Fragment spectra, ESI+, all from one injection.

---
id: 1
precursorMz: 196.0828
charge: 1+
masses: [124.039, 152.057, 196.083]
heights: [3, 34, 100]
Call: C7H10N5O2+; most likely C7H9N5O2 as [M+H]+. No structure assigned. Class: Imidazopyrimidines. Retention time: 2.8 min.
Annotated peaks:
196.083 precursor
152.057 C5H6N5O+
Possible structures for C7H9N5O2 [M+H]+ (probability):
2-amino-7-(2-hydroxyethyl)-1H-purin-6-one, Nc1nc2ncn(CCO)c2c(=O)[nH]1: 0.06
2-amino-9-(2-hydroxyethyl)-1H-purin-6-one, Nc1nc2c(ncn2CCO)c(=O)[nH]1: 0.05
none of these: 0.89

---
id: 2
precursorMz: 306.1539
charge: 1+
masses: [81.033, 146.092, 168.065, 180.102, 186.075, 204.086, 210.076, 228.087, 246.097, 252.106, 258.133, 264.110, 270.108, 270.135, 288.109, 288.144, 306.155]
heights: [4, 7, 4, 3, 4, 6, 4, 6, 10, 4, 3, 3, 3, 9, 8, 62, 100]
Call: Best ion formula, uncertain: C13H24NO7+. Retention time: 2.7 min.
Annotated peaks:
306.155 precursor
288.144 C13H22NO6+
258.133 C12H20NO5+
246.097 C10H16NO6+
228.087 C10H14NO5+
210.076 C10H12NO4+
204.086 C8H14NO5+
186.075 C8H12NO4+
180.102 C10H14NO2+
168.065 C8H10NO3+
81.033 C5H5O+

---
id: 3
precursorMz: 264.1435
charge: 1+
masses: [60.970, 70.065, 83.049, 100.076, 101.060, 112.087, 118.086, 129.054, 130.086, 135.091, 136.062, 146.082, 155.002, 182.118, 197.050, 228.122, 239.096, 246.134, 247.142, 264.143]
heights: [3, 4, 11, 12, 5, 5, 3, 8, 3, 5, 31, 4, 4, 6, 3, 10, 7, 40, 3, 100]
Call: Composition C11H22NO6+; not identified further. Retention time: 2.9 min.
Annotated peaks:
264.143 precursor
246.134 C11H20NO5+
228.122 C11H18NO4+
182.118 C10H16NO2+
146.082 C6H12NO3+
130.086 C6H12NO2+
129.054 C6H9O3+
118.086 C5H12NO2+
101.060 C5H9O2+
100.076 C5H10NO+
83.049 C5H7O+
70.065 C4H8N+

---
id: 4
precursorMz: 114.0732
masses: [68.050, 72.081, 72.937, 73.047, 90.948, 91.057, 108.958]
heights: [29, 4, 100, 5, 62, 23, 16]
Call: No annotation. Retention time: 3.0 min.

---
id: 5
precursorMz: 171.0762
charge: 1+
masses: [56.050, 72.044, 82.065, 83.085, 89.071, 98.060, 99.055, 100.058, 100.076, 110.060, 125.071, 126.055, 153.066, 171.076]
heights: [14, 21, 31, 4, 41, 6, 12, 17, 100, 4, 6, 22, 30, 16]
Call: Composition C7H11N2O3+; not identified further. May be an in-source fragment. Retention time: 2.8 min.
Annotated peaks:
171.076 precursor
153.066 C7H9N2O2+
126.055 C6H8NO2+
125.071 C6H9N2O+
110.060 C6H8NO+
100.076 C5H10NO+
99.055 C4H7N2O+
98.060 C5H8NO+
89.071 C3H9N2O+
83.085 C6H11+
82.065 C5H8N+
72.044 C3H6NO+
56.050 C3H6N+

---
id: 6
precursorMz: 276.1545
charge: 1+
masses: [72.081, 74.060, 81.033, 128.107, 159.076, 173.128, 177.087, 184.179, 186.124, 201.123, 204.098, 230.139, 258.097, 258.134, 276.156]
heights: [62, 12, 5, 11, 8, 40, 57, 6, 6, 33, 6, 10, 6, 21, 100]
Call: C11H22N3O5+; most likely C11H21N3O5 as [M+H]+. No structure assigned. Class: Carboxylic acids and derivatives. Retention time: 3.0 min.
Annotated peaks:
276.156 precursor
204.098 C7H14N3O4+
201.123 C9H17N2O3+
186.124 C8H16N3O2+
177.087 C6H13N2O4+
173.128 C8H17N2O2+
159.076 C6H11N2O3+
128.107 C7H14NO+
81.033 C5H5O+
74.060 C3H8NO+
72.081 C4H10N+
Possible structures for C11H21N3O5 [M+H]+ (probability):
Val-Thr-Gly, CC(C)C(N)C(=O)NC(C(=O)NCC(=O)O)C(C)O: 0.44
none of these: 0.56

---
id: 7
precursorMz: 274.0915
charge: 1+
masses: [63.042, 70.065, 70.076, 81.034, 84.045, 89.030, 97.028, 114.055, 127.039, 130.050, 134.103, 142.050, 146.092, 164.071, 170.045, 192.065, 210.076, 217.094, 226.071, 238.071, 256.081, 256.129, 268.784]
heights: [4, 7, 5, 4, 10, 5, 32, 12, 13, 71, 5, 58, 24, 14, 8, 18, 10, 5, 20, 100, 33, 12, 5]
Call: Composition C11H16NO7+; not identified further. Class: Carboxylic acids and derivatives. Retention time: 3.1 min.
Annotated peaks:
256.081 C11H14NO6+
238.071 C11H12NO5+
226.071 C10H12NO5+
210.076 C10H12NO4+
192.065 C10H10NO3+
170.045 C7H8NO4+
164.071 C9H10NO2+
142.050 C6H8NO3+
130.050 C5H8NO3+
127.039 C6H7O3+
114.055 C5H8NO2+
97.028 C5H5O2+
84.045 C4H6NO+
81.034 C5H5O+
70.065 C4H8N+
Possible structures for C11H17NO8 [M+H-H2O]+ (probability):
N-Fructosyl pyroglutamate, O=C(O)C1CCC(=O)N1CC1(O)OC(CO)C(O)C1O: 0.12
O=C(O)C1CCC(=O)N1CC1(O)OCC(O)C(O)C1O: 0.07
O=C(CN1C(=O)CCC1C(=O)O)C(O)C(O)C(O)CO: 0.04
none of these: 0.77

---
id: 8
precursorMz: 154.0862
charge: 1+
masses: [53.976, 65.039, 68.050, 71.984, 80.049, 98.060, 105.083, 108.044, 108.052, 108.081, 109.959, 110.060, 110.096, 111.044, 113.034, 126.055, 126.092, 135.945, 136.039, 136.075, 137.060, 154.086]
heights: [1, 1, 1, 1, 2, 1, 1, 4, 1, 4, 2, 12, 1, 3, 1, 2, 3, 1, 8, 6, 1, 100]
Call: Composition C8H12NO2+; not identified further. Retention time: 2.8 min.
Annotated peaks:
154.086 precursor
137.060 C8H9O2+
136.075 C8H10NO+
126.092 C7H12NO+
126.055 C6H8NO2+
111.044 C6H7O2+
110.096 C7H12N+
110.060 C6H8NO+
108.081 C7H10N+
108.044 C6H6NO+
98.060 C5H8NO+
80.049 C5H6N+
68.050 C4H6N+
65.039 C5H5+

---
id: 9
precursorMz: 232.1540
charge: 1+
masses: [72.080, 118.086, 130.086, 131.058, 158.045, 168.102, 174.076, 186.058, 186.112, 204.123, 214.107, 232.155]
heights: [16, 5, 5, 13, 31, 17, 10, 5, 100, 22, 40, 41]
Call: Composition C11H22NO4+; not identified further. Retention time: 2.8 min.
Annotated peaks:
232.155 precursor
204.123 C9H18NO4+
186.112 C9H16NO3+
174.076 C7H12NO4+
168.102 C9H14NO2+
130.086 C6H12NO2+
118.086 C5H12NO2+

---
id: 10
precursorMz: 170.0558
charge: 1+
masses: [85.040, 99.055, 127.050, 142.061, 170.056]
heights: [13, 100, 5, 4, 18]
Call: Composition C6H8N3O3+; not identified further. Retention time: 2.8 min.
Annotated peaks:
170.056 precursor
142.061 C5H8N3O2+
127.050 C5H7N2O2+
99.055 C4H7N2O+
85.040 C3H5N2O+

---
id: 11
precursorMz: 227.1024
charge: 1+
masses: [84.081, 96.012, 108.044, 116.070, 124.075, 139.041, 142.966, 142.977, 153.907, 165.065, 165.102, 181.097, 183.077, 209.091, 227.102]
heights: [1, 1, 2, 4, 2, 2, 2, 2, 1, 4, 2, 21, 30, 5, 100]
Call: Composition C10H15N2O4+; not identified further. Class: Carboxylic acids and derivatives. Retention time: 3.0 min.
Annotated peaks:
227.102 precursor
209.091 C10H13N2O3+
183.077 C8H11N2O3+
181.097 C9H13N2O2+
165.102 C9H13N2O+
165.065 C8H9N2O2+
124.075 C7H10NO+
116.070 C5H10NO2+
108.044 C6H6NO+
84.081 C5H10N+

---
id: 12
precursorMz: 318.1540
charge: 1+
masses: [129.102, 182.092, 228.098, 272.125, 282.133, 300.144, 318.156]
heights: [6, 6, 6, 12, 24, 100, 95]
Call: Best ion formula, uncertain: C14H24NO7+. Another ion of the same compound would help confirm this. Retention time: 2.8 min.
Annotated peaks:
318.156 precursor
300.144 C14H22NO6+
282.133 C14H20NO5+
272.125 C13H20O6+•

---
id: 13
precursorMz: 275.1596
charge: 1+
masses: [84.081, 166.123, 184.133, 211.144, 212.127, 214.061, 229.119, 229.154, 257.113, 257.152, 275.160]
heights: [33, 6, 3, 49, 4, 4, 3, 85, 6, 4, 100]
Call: C12H23N2O5+; most likely C12H22N2O5 as [M+H]+. No structure assigned. Class: Carboxylic acids and derivatives. Retention time: 2.8 min.
Annotated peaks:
275.160 precursor
229.154 C11H21N2O3+
212.127 C11H18NO3+
211.144 C11H19N2O2+
184.133 C10H18NO2+
166.123 C10H16NO+
84.081 C5H10N+

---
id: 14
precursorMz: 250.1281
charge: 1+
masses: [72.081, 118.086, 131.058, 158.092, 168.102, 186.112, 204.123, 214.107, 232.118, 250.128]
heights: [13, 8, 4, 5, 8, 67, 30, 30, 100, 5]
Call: C10H20NO6+; most likely C10H19NO6 as [M+H]+. No structure assigned. Class: Carboxylic acids and derivatives. Retention time: 2.8 min.
Annotated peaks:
250.128 precursor
232.118 C10H18NO5+
214.107 C10H16NO4+
204.123 C9H18NO4+
186.112 C9H16NO3+
168.102 C9H14NO2+
118.086 C5H12NO2+
72.081 C4H10N+
Possible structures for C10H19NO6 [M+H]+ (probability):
CC(C)C(NCC1(O)OCC(O)C1O)C(=O)O (in silico): 0.14
CC(C)C(NCC(=O)C(O)C(O)CO)C(=O)O: 0.13
O=C(O)CCCCNCC1(O)OCC(O)C1O: 0.04
none of these: 0.69

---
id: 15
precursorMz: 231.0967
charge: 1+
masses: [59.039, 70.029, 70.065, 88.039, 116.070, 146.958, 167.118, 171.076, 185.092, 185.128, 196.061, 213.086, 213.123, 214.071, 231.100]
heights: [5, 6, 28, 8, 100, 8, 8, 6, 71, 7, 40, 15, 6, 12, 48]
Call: C9H15N2O5+; most likely C9H14N2O5 as [M+H]+. No structure assigned. Class: Carboxylic acids and derivatives. Retention time: 3.1 min.
Annotated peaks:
231.100 precursor
214.071 C9H12NO5+
213.086 C9H13N2O4+
196.061 C9H10NO4+
185.092 C8H13N2O3+
171.076 C7H11N2O3+
116.070 C5H10NO2+
88.039 C3H6NO2+
70.065 C4H8N+
70.029 C3H4NO+
Possible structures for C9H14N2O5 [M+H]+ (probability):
Aspartyl-proline, NC(CC(=O)O)C(=O)N1CCCC1C(=O)O: 0.16
NC(CC(=O)N1CCCC1C(=O)O)C(=O)O (in silico): 0.11
none of these: 0.73

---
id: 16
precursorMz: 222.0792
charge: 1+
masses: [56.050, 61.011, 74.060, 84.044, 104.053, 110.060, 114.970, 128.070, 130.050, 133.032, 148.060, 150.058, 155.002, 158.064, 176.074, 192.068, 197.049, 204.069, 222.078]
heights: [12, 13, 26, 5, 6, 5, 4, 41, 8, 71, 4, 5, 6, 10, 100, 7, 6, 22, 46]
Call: C8H16NO4S+; most likely C8H15NO4S as [M+H]+. No structure assigned. Class: Carboxylic acids and derivatives. Retention time: 2.8 min.
Annotated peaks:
222.078 precursor
204.069 C8H14NO3S+
192.068 C7H14NO3S+
176.074 C7H14NO2S+
158.064 C7H12NOS+
150.058 C5H12NO2S+
148.060 C5H10NO4+
133.032 C5H9O2S+
130.050 C5H8NO3+
128.070 C6H10NO2+
110.060 C6H8NO+
104.053 C4H10NS+
84.044 C4H6NO+
74.060 C3H8NO+
61.011 C2H5S+
56.050 C3H6N+

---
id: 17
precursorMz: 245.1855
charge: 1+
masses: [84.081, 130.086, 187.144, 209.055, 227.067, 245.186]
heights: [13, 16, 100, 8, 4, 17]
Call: C12H25N2O3+; most likely C12H24N2O3 as [M+H]+. No structure assigned. Class: Carboxylic acids and derivatives. Retention time: 2.8 min.
Annotated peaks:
245.186 precursor
187.144 C9H19N2O2+
130.086 C6H12NO2+
84.081 C5H10N+
Possible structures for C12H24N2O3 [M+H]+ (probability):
CC(=O)CC(C)(C)NCCCCC(N)C(=O)O (in silico): 0.13
none of these: 0.87

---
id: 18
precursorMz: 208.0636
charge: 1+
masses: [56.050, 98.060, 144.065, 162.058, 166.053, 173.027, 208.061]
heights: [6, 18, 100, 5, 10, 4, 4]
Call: C7H14NO4S+; most likely C7H13NO4S as [M+H]+. No structure assigned. Class: Carboxylic acids and derivatives. Retention time: 2.9 min.
Annotated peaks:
173.027 C7H9O3S+
166.053 C5H12NO3S+
162.058 C6H12NO2S+
144.065 C6H10NO3+
98.060 C5H8NO+
56.050 C3H6N+
Possible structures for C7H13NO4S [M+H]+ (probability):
N-Acetylmethionine sulfoxide, CC(=O)NC(CCS(C)=O)C(=O)O: 0.23
none of these: 0.77

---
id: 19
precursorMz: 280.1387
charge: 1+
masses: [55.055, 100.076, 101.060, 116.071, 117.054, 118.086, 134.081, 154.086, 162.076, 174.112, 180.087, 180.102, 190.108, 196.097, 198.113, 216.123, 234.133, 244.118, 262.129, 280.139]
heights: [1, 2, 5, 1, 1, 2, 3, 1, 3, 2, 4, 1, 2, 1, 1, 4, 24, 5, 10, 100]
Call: C11H22NO7+; most likely C11H21NO7 as [M+H]+. No structure assigned. Class: Carboxylic acids and derivatives. Retention time: 3.0 min.
Annotated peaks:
280.139 precursor
262.129 C11H20NO6+
244.118 C11H18NO5+
234.133 C10H20NO5+
216.123 C10H18NO4+
198.113 C10H16NO3+
196.097 C10H14NO3+
190.108 C8H16NO4+
180.102 C10H14NO2+
180.087 C6H14NO5+
174.112 C8H16NO3+
162.076 C6H12NO4+
154.086 C8H12NO2+
134.081 C5H12NO3+
118.086 C5H12NO2+
117.054 C5H9O3+
116.071 C5H10NO2+
101.060 C5H9O2+
100.076 C5H10NO+
55.055 C4H7+

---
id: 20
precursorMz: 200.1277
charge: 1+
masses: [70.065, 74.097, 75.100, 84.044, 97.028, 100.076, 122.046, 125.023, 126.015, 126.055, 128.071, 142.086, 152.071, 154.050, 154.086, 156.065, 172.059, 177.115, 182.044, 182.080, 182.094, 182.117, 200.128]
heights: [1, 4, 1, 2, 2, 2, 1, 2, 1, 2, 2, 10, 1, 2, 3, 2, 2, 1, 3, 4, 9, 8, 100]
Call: Composition C10H18NO3+; not identified further. Retention time: 2.9 min.
Annotated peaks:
200.128 precursor
182.117 C10H16NO2+
182.094 C10H14O3+•
156.065 C7H10NO3+
154.086 C8H12NO2+
152.071 C8H10NO2+
142.086 C7H12NO2+
128.071 C6H10NO2+
126.055 C6H8NO2+
100.076 C5H10NO+
97.028 C5H5O2+
84.044 C4H6NO+
74.097 C4H12N+
70.065 C4H8N+

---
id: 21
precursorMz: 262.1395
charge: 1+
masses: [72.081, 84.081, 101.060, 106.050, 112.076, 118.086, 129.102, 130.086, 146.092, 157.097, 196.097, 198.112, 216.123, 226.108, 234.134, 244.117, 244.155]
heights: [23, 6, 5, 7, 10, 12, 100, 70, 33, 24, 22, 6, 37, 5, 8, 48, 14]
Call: C10H20N3O5+; most likely C10H19N3O5 as [M+H]+. No structure assigned. Retention time: 2.9 min.
Annotated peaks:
157.097 C7H13N2O2+
146.092 C5H12N3O2+
130.086 C6H12NO2+
129.102 C6H13N2O+
118.086 C5H12NO2+
112.076 C6H10NO+
106.050 C3H8NO3+
101.060 C5H9O2+
84.081 C5H10N+
72.081 C4H10N+
Possible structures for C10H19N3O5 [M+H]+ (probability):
Gly-Val-Ser, CC(C)C(NC(=O)CN)C(=O)NC(CO)C(=O)O: 0.10
none of these: 0.90

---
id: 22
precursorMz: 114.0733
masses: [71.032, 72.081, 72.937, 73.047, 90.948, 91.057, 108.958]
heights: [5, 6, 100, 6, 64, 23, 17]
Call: Unassigned. Retention time: 2.8 min.

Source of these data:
Species: Homo sapiens
Preparation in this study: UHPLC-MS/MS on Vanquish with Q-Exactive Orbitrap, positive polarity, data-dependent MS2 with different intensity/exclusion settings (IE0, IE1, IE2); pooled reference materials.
Extract: wet
Material: stool
Treatment: vegan diet
Method: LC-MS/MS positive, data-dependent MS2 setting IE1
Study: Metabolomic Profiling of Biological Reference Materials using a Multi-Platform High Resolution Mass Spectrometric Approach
